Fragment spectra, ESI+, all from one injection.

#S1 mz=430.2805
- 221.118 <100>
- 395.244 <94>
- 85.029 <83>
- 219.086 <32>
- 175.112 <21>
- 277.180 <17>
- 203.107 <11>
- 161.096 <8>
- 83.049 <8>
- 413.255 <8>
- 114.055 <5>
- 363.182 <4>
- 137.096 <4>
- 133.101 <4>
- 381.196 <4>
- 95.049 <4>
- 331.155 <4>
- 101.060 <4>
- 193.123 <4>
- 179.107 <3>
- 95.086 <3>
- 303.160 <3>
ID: The ion is C22H40NO7+. tR 517 s.
Annotated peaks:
83.049: C5H7O+
85.029: C4H5O2+
133.101: C10H13+
137.096: C9H13O+
161.096: C11H13O+
175.112: C12H15O+
203.107: C13H15O2+
219.086: C9H15O6+
221.118: C13H17O3+
395.244: C22H35O6+ (H2O + NH3 lost)

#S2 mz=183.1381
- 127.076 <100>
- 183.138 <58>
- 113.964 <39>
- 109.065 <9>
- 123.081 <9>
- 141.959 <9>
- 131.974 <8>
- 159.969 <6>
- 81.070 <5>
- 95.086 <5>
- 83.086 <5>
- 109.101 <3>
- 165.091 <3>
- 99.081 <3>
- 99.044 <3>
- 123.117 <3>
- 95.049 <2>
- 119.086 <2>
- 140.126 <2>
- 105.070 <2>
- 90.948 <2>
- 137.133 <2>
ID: C11H19O2+; most likely C11H18O2 as [M+H]+. No structure assigned. tR 534 s.
Annotated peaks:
81.070: C6H9+ (C5H10O2 lost)
83.086: C6H11+ (C5H8O2 lost)
95.086: C7H11+ (C4H8O2 lost)
109.065: C7H9O+ (C4H10O lost)
123.081: C8H11O+ (C3H8O lost)
127.076: C7H11O2+ (C4H8 lost)
183.138: C11H19O2+ (precursor)

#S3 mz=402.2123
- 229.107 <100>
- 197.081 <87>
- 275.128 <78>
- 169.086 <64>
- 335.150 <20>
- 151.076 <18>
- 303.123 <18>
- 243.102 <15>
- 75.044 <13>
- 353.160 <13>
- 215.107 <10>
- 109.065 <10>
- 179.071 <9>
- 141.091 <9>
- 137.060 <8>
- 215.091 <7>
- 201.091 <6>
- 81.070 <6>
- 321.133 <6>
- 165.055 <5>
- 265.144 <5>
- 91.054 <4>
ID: C19H32NO8+; most likely C19H28O8 as [M+NH4]+. No structure assigned. tR 551 s.
Annotated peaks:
75.044: C3H7O2+
81.070: C6H9+
91.054: C7H7+
109.065: C7H9O+
137.060: C8H9O2+
141.091: C8H13O2+
151.076: C9H11O2+
165.055: C9H9O3+
169.086: C9H13O3+
179.071: C10H11O3+
197.081: C10H13O4+
201.091: C13H13O2+
215.091: C10H15O5+ (C9H17NO3 lost)
215.107: C14H15O2+ (C5H17NO6 lost)
229.107: C11H17O5+ (C8H15NO3 lost)
265.144: C15H21O4+ (C4H11NO4 lost)
275.128: C16H19O4+ (C3H13NO4 lost)
303.123: C17H19O5+ (C2H13NO3 lost)
321.133: C17H21O6+ (C2H11NO2 lost)
335.150: C18H23O6+ (CH9NO2 lost)
353.160: C18H25O7+ (CH7NO lost)

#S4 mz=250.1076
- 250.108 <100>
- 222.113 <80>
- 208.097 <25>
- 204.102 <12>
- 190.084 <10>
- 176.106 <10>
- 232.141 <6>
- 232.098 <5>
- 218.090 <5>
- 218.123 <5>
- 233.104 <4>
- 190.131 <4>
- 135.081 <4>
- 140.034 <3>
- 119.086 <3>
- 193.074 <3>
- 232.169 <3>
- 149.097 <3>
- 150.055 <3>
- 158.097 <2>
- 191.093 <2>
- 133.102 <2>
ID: The ion is C13H16NO4+. tR 532 s.
Annotated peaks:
119.086: C9H11+ (C4H5NO4 lost)
135.081: C9H11O+ (C4H5NO3 lost)
140.034: C6H6NO3+ (C7H10O lost)
176.106: C11H14NO+ (C2H2O3 lost)
204.102: C12H14NO2+ (CH2O2 lost)
208.097: C11H14NO3+ (C2H2O lost)
222.113: C12H16NO3+ (CO lost)
250.108: C13H16NO4+ (precursor)

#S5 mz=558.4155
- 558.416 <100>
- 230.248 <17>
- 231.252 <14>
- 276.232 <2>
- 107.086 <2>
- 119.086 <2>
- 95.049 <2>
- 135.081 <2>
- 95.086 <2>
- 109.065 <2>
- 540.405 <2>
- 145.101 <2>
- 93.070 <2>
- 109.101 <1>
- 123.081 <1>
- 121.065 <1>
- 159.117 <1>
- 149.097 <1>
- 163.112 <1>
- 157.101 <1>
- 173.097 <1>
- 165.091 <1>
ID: The ion is C34H56NO5+. tR 530 s.
Annotated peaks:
93.070: C7H9+
95.049: C6H7O+
95.086: C7H11+
107.086: C8H11+
109.065: C7H9O+
109.101: C8H13+
119.086: C9H11+
121.065: C8H9O+
123.081: C8H11O+
135.081: C9H11O+
145.101: C11H13+
149.097: C10H13O+
157.101: C12H13+
159.117: C12H15+
163.112: C11H15O+
165.091: C10H13O2+
173.097: C12H13O+
230.248: C14H32NO+
276.232: C18H30NO+
540.405: C34H54NO4+ (H2O lost)
558.416: C34H56NO5+ (precursor)

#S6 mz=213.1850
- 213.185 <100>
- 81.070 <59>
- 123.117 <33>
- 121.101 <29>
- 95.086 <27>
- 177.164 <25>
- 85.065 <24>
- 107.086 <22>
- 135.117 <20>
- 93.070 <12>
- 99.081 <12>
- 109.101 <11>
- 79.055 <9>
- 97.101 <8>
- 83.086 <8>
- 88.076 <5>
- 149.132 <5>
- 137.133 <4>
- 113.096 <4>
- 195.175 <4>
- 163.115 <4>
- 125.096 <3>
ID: C13H25O2+; most likely C13H24O2 as [M+H]+. No structure assigned. tR 579 s.
Annotated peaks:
79.055: C6H7+ (C7H18O2 lost)
81.070: C6H9+ (C7H16O2 lost)
83.086: C6H11+ (C7H14O2 lost)
85.065: C5H9O+ (C8H16O lost)
93.070: C7H9+ (C6H16O2 lost)
95.086: C7H11+ (C6H14O2 lost)
97.101: C7H13+ (C6H12O2 lost)
99.081: C6H11O+ (C7H14O lost)
107.086: C8H11+ (C5H14O2 lost)
109.101: C8H13+ (C5H12O2 lost)
113.096: C7H13O+ (C6H12O lost)
123.117: C9H15+ (C4H10O2 lost)
125.096: C8H13O+ (C5H12O lost)
135.117: C10H15+ (C3H10O2 lost)
137.133: C10H17+ (C3H8O2 lost)
149.132: C11H17+ (C2H8O2 lost)
177.164: C13H21+ (2 H2O lost)
195.175: C13H23O+ (H2O lost)
213.185: C13H25O2+ (precursor)

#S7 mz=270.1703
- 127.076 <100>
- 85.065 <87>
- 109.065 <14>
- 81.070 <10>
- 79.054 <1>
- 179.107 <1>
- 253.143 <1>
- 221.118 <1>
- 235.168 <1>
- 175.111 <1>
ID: Best ion formula, uncertain: C14H24NO4+. Another ion of the same compound would help confirm this. tR 565 s.
Annotated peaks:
81.070: C6H9+ (C8H15NO4 lost)
85.065: C5H9O+ (C9H15NO3 lost)
109.065: C7H9O+ (C7H15NO3 lost)
127.076: C7H11O2+ (C7H13NO2 lost)

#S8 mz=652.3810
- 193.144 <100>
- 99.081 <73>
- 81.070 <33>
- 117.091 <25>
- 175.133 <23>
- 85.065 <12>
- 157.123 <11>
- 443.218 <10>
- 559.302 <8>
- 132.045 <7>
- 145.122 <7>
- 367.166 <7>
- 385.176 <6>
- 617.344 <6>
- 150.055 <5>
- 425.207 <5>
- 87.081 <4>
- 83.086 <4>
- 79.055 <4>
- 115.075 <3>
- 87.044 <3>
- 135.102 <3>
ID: The ion is C33H54N3O10+. Another ion of the same compound would help confirm this. tR 522 s.
Annotated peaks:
81.070: C6H9+
85.065: C5H9O+
99.081: C6H11O+
117.091: C6H13O2+
132.045: C8H6NO+
145.122: C8H17O2+
150.055: C8H8NO2+
157.123: C9H17O2+
175.133: C9H19O3+
193.144: C9H21O4+
559.302: C30H43N2O8+ (C3H11NO2 lost)
617.344: C33H49N2O9+ (H2O + NH3 lost)

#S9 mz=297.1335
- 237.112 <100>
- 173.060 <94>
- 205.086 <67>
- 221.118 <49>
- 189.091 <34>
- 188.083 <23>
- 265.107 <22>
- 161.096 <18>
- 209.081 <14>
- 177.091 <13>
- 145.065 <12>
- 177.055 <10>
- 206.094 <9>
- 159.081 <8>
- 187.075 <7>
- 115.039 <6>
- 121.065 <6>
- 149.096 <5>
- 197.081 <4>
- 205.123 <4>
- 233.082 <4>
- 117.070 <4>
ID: C15H21O6+; most likely C15H20O6 as [M+H]+. No structure assigned. tR 520 s.
Annotated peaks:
115.039: C5H7O3+ (C10H14O3 lost)
117.070: C9H9+ (C6H12O6 lost)
121.065: C8H9O+ (C7H12O5 lost)
145.065: C10H9O+ (C5H12O5 lost)
149.096: C10H13O+ (C5H8O5 lost)
159.081: C11H11O+ (C4H10O5 lost)
161.096: C11H13O+ (C4H8O5 lost)
177.055: C10H9O3+ (C5H12O3 lost)
177.091: C11H13O2+ (C4H8O4 lost)
187.075: C12H11O2+ (C3H10O4 lost)
188.083: C12H12O2+•
189.091: C12H13O2+ (C3H8O4 lost)
197.081: C10H13O4+ (C5H8O2 lost)
205.086: C12H13O3+ (C3H8O3 lost)
205.123: C13H17O2+ (C2H4O4 lost)
209.081: C11H13O4+ (C4H8O2 lost)
221.118: C13H17O3+ (C2H4O3 lost)
233.082: C13H13O4+ (C2H8O2 lost)
237.112: C13H17O4+ (C2H4O2 lost)
265.107: C14H17O5+ (CH4O lost)

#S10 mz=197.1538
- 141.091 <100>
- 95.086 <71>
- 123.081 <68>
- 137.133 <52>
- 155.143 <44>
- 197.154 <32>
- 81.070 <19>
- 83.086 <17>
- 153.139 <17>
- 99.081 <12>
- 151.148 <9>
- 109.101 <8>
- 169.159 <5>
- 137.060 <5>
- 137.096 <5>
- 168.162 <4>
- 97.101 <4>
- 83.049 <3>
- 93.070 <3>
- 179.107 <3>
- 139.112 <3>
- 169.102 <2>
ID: The ion is C12H21O2+. tR 573 s.
Annotated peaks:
81.070: C6H9+ (C6H12O2 lost)
83.086: C6H11+ (C6H10O2 lost)
95.086: C7H11+ (C5H10O2 lost)
99.081: C6H11O+ (C6H10O lost)
109.101: C8H13+ (C4H8O2 lost)
123.081: C8H11O+ (C4H10O lost)
137.096: C9H13O+ (C3H8O lost)
137.133: C10H17+ (C2H4O2 lost)
141.091: C8H13O2+ (C4H8 lost)
151.148: C11H19+ (CH2O2 lost)
155.143: C10H19O+ (C2H2O lost)
169.159: C11H21O+ (CO lost)
197.154: C12H21O2+ (precursor)

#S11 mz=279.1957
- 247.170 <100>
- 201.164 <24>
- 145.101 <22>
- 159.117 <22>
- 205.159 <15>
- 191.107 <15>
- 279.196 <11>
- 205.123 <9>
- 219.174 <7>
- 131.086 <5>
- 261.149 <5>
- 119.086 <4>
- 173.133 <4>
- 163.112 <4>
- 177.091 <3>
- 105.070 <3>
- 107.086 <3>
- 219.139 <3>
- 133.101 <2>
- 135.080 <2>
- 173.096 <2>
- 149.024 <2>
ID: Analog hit: Methyl jasmonate | CCC=CCC1C(=O)CCC1CC(=O)OC | [M+H]+ | delta +54.0470 | +C4H6. That gives C17H26O3 ([M+H]+). The formula is firmer than the structure. tR 544 s.
Annotated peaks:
105.070: C8H9+ (C9H18O3 lost)
107.086: C8H11+ (C9H16O3 lost)
119.086: C9H11+ (C8H16O3 lost)
131.086: C10H11+ (C7H16O3 lost)
133.101: C10H13+ (C7H14O3 lost)
145.101: C11H13+ (C6H14O3 lost)
159.117: C12H15+ (C5H12O3 lost)
163.112: C11H15O+ (C6H12O2 lost)
173.133: C13H17+ (C4H10O3 lost)
191.107: C12H15O2+ (C5H12O lost)
201.164: C15H21+ (C2H6O3 lost)
205.123: C13H17O2+ (C4H10O lost)
205.159: C14H21O+ (C3H6O2 lost)
219.139: C14H19O2+ (C3H8O lost)
219.174: C15H23O+ (C2H4O2 lost)
247.170: C16H23O2+ (CH4O lost)
279.196: C17H27O3+ (precursor)

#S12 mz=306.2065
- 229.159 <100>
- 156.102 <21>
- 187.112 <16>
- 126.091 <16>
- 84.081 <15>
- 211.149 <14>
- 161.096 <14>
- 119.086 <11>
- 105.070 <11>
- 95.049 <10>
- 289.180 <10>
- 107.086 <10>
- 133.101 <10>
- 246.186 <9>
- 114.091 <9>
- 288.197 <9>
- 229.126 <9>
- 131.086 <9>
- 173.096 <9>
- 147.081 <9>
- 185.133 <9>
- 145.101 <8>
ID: The ion is C18H28NO3+. tR 563 s.
Annotated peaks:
84.081: C5H10N+
95.049: C6H7O+
105.070: C8H9+
107.086: C8H11+ (C10H17NO3 lost)
114.091: C6H12NO+ (C12H16O2 lost)
119.086: C9H11+ (C9H17NO3 lost)
126.091: C7H12NO+ (C11H16O2 lost)
131.086: C10H11+ (C8H17NO3 lost)
133.101: C10H13+ (C8H15NO3 lost)
145.101: C11H13+ (C7H15NO3 lost)
147.081: C10H11O+ (C8H17NO2 lost)
156.102: C8H14NO2+ (C10H14O lost)
161.096: C11H13O+ (C7H15NO2 lost)
173.096: C12H13O+ (C6H15NO2 lost)
185.133: C14H17+ (C4H11NO3 lost)
187.112: C13H15O+ (C5H13NO2 lost)
211.149: C16H19+ (C2H9NO3 lost)
229.159: C16H21O+ (C2H7NO2 lost)
246.186: C16H24NO+ (C2H4O2 lost)
288.197: C18H26NO2+ (H2O lost)
289.180: C18H25O3+ (NH3 lost)

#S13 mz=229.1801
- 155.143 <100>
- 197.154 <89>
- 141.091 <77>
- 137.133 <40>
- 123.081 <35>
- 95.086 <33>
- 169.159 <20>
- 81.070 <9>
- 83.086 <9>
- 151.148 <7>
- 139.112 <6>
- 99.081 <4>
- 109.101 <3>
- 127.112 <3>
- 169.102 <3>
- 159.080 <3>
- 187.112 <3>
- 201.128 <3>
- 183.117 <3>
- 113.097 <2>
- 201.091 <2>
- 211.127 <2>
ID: C13H25O3+; most likely C13H24O3 as [M+H]+. No structure assigned. tR 574 s.
Annotated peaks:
81.070: C6H9+ (C7H16O3 lost)
83.086: C6H11+ (C7H14O3 lost)
95.086: C7H11+ (C6H14O3 lost)
99.081: C6H11O+ (C7H14O2 lost)
123.081: C8H11O+ (C5H14O2 lost)
137.133: C10H17+ (C3H8O3 lost)
139.112: C9H15O+ (C4H10O2 lost)
141.091: C8H13O2+ (C5H12O lost)
151.148: C11H19+ (C2H6O3 lost)
155.143: C10H19O+ (C3H6O2 lost)
169.159: C11H21O+ (C2H4O2 lost)
197.154: C12H21O2+ (CH4O lost)

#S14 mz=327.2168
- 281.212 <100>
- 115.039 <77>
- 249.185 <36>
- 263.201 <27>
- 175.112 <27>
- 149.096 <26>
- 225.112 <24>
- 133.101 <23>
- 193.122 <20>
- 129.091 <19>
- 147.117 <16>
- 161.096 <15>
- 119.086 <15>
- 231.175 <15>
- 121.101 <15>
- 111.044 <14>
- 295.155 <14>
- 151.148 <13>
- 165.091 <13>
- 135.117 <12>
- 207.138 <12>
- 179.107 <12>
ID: Best ion formula, uncertain: C18H31O5+. tR 582 s.
Annotated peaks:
111.044: C6H7O2+
115.039: C5H7O3+
119.086: C9H11+
121.101: C9H13+
129.091: C7H13O2+ (C11H18O3 lost)
133.101: C10H13+ (C8H18O5 lost)
135.117: C10H15+ (C8H16O5 lost)
147.117: C11H15+ (C7H16O5 lost)
149.096: C10H13O+ (C8H18O4 lost)
151.148: C11H19+ (C7H12O5 lost)
161.096: C11H13O+ (C7H18O4 lost)
165.091: C10H13O2+ (C8H18O3 lost)
175.112: C12H15O+ (C6H16O4 lost)
179.107: C11H15O2+ (C7H16O3 lost)
193.122: C12H17O2+ (C6H14O3 lost)
207.138: C13H19O2+ (C5H12O3 lost)
225.112: C12H17O4+ (C6H14O lost)
231.175: C16H23O+ (C2H8O4 lost)
249.185: C16H25O2+ (C2H6O3 lost)
263.201: C17H27O2+ (CH2O2 + H2O lost)
281.212: C17H29O3+ (CH2O2 lost)

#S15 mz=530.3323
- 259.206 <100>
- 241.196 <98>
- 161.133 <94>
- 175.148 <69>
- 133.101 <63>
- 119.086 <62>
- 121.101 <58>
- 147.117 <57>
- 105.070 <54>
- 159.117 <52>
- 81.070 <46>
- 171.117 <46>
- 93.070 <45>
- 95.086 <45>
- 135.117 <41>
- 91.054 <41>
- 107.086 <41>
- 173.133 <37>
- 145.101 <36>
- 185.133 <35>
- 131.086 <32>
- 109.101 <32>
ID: C27H48NO9+; most likely C27H44O9 as [M+NH4]+. No structure assigned. tR 578 s.
Annotated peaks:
81.070: C6H9+
91.054: C7H7+
93.070: C7H9+
95.086: C7H11+
105.070: C8H9+
107.086: C8H11+
109.101: C8H13+
119.086: C9H11+
121.101: C9H13+
131.086: C10H11+
133.101: C10H13+
135.117: C10H15+
145.101: C11H13+
147.117: C11H15+
159.117: C12H15+
161.133: C12H17+
171.117: C13H15+
173.133: C13H17+
175.148: C13H19+
185.133: C14H17+
241.196: C18H25+
259.206: C18H27O+

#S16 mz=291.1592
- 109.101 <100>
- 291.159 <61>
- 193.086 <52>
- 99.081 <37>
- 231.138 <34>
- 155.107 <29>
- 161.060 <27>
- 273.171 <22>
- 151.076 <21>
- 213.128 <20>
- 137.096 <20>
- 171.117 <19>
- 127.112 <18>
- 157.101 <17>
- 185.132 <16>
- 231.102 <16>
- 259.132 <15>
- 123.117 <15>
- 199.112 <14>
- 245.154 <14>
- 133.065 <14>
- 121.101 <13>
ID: The ion is C17H23O4+. tR 530 s.
Annotated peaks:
99.081: C6H11O+ (C11H12O3 lost)
109.101: C8H13+ (C9H10O4 lost)
121.101: C9H13+ (C8H10O4 lost)
123.117: C9H15+ (C8H8O4 lost)
127.112: C8H15O+ (C9H8O3 lost)
133.065: C9H9O+ (C8H14O3 lost)
137.096: C9H13O+ (C8H10O3 lost)
151.076: C9H11O2+ (C8H12O2 lost)
155.107: C9H15O2+ (C8H8O2 lost)
157.101: C12H13+ (C5H10O4 lost)
161.060: C10H9O2+ (C7H14O2 lost)
171.117: C13H15+ (C4H8O4 lost)
185.132: C14H17+ (C3H6O4 lost)
193.086: C11H13O3+ (C6H10O lost)
199.112: C14H15O+ (C3H8O3 lost)
213.128: C15H17O+ (C2H6O3 lost)
231.102: C14H15O3+ (C3H8O lost)
231.138: C15H19O2+ (C2H4O2 lost)
245.154: C16H21O2+ (CH2O2 lost)
259.132: C16H19O3+ (CH4O lost)
291.159: C17H23O4+ (precursor)

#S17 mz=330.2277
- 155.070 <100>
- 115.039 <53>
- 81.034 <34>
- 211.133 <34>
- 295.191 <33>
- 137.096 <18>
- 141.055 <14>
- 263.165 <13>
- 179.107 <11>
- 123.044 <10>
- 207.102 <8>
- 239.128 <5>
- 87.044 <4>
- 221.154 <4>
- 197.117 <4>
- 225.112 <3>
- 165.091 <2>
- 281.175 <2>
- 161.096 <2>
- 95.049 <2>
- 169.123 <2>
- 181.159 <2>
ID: C17H32NO5+; most likely C17H28O5 as [M+NH4]+. No structure assigned. tR 580 s.
Annotated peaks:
81.034: C5H5O+
87.044: C4H7O2+
115.039: C5H7O3+
123.044: C7H7O2+
137.096: C9H13O+ (C8H19NO4 lost)
141.055: C7H9O3+ (C10H23NO2 lost)
155.070: C8H11O3+ (C9H21NO2 lost)
179.107: C11H15O2+ (C6H17NO3 lost)
211.133: C12H19O3+ (C5H13NO2 lost)
263.165: C16H23O3+ (CH9NO2 lost)
295.191: C17H27O4+ (H2O + NH3 lost)

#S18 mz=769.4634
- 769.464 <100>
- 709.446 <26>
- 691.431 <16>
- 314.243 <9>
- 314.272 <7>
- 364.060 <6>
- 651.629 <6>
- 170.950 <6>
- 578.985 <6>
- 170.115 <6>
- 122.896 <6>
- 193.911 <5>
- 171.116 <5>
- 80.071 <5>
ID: Unknown. tR 521 s.

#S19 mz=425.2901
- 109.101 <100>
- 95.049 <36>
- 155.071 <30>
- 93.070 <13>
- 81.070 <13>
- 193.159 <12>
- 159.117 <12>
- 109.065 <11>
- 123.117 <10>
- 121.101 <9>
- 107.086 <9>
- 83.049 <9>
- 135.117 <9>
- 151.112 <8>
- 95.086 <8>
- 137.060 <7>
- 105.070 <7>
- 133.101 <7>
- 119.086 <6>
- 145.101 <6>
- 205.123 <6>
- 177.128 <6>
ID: The ion is C24H41O6+. tR 570 s.
Annotated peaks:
81.070: C6H9+
83.049: C5H7O+
93.070: C7H9+
95.049: C6H7O+
95.086: C7H11+
105.070: C8H9+
107.086: C8H11+
109.065: C7H9O+
109.101: C8H13+
119.086: C9H11+
121.101: C9H13+
123.117: C9H15+
133.101: C10H13+
135.117: C10H15+
137.060: C8H9O2+
145.101: C11H13+
151.112: C10H15O+
155.071: C8H11O3+
159.117: C12H15+
177.128: C12H17O+
193.159: C13H21O+
205.123: C13H17O2+

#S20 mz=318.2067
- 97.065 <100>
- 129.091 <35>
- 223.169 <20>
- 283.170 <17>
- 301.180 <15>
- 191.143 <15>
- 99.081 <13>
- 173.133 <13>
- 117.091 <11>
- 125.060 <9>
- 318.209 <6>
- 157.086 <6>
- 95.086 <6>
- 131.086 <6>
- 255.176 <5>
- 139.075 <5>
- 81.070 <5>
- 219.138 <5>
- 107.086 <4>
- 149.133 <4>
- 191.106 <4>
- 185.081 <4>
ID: The ion is C19H28NO3+. tR 578 s.
Annotated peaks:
81.070: C6H9+
95.086: C7H11+
97.065: C6H9O+
99.081: C6H11O+
107.086: C8H11+
117.091: C6H13O2+
125.060: C7H9O2+ (C12H19NO lost)
129.091: C7H13O2+ (C12H15NO lost)
131.086: C10H11+ (C9H17NO3 lost)
139.075: C8H11O2+ (C11H17NO lost)
149.133: C11H17+ (C8H11NO3 lost)
157.086: C8H13O3+ (C11H15N lost)
173.133: C13H17+ (C6H11NO3 lost)
191.106: C12H15O2+ (C7H13NO lost)
191.143: C13H19O+ (C6H9NO2 lost)
219.138: C14H19O2+ (C5H9NO lost)
223.169: C14H23O2+ (C5H5NO lost)
283.170: C19H23O2+ (H2O + NH3 lost)
301.180: C19H25O3+ (NH3 lost)
318.209: C19H28NO3+ (precursor)

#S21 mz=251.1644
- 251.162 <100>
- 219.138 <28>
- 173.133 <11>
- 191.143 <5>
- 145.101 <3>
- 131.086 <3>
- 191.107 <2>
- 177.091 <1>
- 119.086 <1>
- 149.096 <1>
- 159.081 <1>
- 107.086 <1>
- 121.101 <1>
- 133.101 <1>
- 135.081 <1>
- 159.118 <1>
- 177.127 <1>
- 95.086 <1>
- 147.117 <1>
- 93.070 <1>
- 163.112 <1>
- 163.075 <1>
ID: No annotation. tR 572 s.

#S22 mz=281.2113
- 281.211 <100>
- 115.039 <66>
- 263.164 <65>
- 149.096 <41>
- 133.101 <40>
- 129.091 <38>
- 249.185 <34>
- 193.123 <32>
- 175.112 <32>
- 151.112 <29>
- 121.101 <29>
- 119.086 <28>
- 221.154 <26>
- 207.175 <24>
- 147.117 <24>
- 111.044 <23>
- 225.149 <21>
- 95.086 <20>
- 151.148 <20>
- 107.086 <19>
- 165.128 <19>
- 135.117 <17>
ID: The ion is C17H29O3+. tR 581 s.
Annotated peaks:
95.086: C7H11+ (C10H18O3 lost)
107.086: C8H11+ (C9H18O3 lost)
111.044: C6H7O2+ (C11H22O lost)
115.039: C5H7O3+ (C12H22 lost)
119.086: C9H11+ (C8H18O3 lost)
121.101: C9H13+ (C8H16O3 lost)
129.091: C7H13O2+ (C10H16O lost)
133.101: C10H13+ (C7H16O3 lost)
135.117: C10H15+ (C7H14O3 lost)
147.117: C11H15+ (C6H14O3 lost)
149.096: C10H13O+ (C7H16O2 lost)
151.112: C10H15O+ (C7H14O2 lost)
151.148: C11H19+ (C6H10O3 lost)
165.128: C11H17O+ (C6H12O2 lost)
193.123: C12H17O2+ (C5H12O lost)
207.175: C14H23O+ (C3H6O2 lost)
221.154: C14H21O2+ (C3H8O lost)
225.149: C13H21O3+ (C4H8 lost)
249.185: C16H25O2+ (CH4O lost)
281.211: C17H29O3+ (precursor)

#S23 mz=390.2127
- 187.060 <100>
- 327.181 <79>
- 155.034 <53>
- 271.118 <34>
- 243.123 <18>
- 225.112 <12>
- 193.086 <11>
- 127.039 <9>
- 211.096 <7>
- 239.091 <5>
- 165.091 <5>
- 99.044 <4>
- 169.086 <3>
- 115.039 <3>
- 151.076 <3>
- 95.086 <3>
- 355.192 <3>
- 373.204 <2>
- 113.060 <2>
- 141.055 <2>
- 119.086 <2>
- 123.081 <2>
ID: C18H32NO8+; most likely C18H28O8 as [M+NH4]+. No structure assigned. tR 561 s.
Annotated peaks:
99.044: C5H7O2+
127.039: C6H7O3+
155.034: C7H7O4+
165.091: C10H13O2+
187.060: C8H11O5+
193.086: C11H13O3+ (C7H19NO5 lost)
211.096: C11H15O4+ (C7H17NO4 lost)
225.112: C12H17O4+ (C6H15NO4 lost)
243.123: C12H19O5+ (C6H13NO3 lost)
271.118: C13H19O6+ (C5H13NO2 lost)
327.181: C17H27O6+ (CH5NO2 lost)

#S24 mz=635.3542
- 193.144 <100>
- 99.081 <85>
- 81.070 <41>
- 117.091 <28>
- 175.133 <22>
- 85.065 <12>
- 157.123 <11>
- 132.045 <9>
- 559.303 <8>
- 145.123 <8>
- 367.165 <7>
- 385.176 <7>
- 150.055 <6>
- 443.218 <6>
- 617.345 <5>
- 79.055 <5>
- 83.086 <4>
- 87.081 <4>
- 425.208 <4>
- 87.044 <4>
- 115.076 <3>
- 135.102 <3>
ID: C33H51N2O10+; most likely C33H50N2O10 as [M+H]+. No structure assigned. Likely class: Benzene and substituted derivatives. tR 522 s.
Annotated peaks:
79.055: C6H7+
81.070: C6H9+
83.086: C6H11+
85.065: C5H9O+
87.081: C5H11O+
99.081: C6H11O+
117.091: C6H13O2+
132.045: C8H6NO+
145.123: C8H17O2+
150.055: C8H8NO2+
157.123: C9H17O2+
175.133: C9H19O3+
193.144: C9H21O4+
385.176: C21H25N2O5+
443.218: C24H31N2O6+ (C9H20O4 lost)
559.303: C30H43N2O8+ (C3H8O2 lost)
617.345: C33H49N2O9+ (H2O lost)

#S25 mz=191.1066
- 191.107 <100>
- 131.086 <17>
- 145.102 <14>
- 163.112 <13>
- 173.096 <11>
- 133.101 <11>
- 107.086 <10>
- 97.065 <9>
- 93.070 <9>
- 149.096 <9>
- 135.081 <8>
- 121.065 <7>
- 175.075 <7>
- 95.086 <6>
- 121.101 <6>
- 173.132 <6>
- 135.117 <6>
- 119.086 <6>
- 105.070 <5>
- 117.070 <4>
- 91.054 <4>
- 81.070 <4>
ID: The ion is C12H15O2+. tR 550 s.
Annotated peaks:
81.070: C6H9+ (C6H6O2 lost)
91.054: C7H7+ (C5H8O2 lost)
93.070: C7H9+ (C5H6O2 lost)
95.086: C7H11+ (C5H4O2 lost)
97.065: C6H9O+ (C6H6O lost)
105.070: C8H9+ (C4H6O2 lost)
107.086: C8H11+ (C4H4O2 lost)
117.070: C9H9+ (C3H6O2 lost)
119.086: C9H11+ (C3H4O2 lost)
121.065: C8H9O+ (C4H6O lost)
121.101: C9H13+ (C3H2O2 lost)
131.086: C10H11+ (C2H4O2 lost)
133.101: C10H13+ (C2H2O2 lost)
135.081: C9H11O+ (C3H4O lost)
135.117: C10H15+ (C2O2 lost)
145.102: C11H13+ (CH2O2 lost)
149.096: C10H13O+ (C2H2O lost)
163.112: C11H15O+ (CO lost)
173.096: C12H13O+ (H2O lost)
175.075: C11H11O2+ (CH4 lost)
191.107: C12H15O2+ (precursor)

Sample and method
Source given for the study: Ocean Environmental Samples
Instrument: Q Exactive
Method: Q Exactive LC-MS
Dataset: 220420 PlumesBlooms EnvMetabOrbi
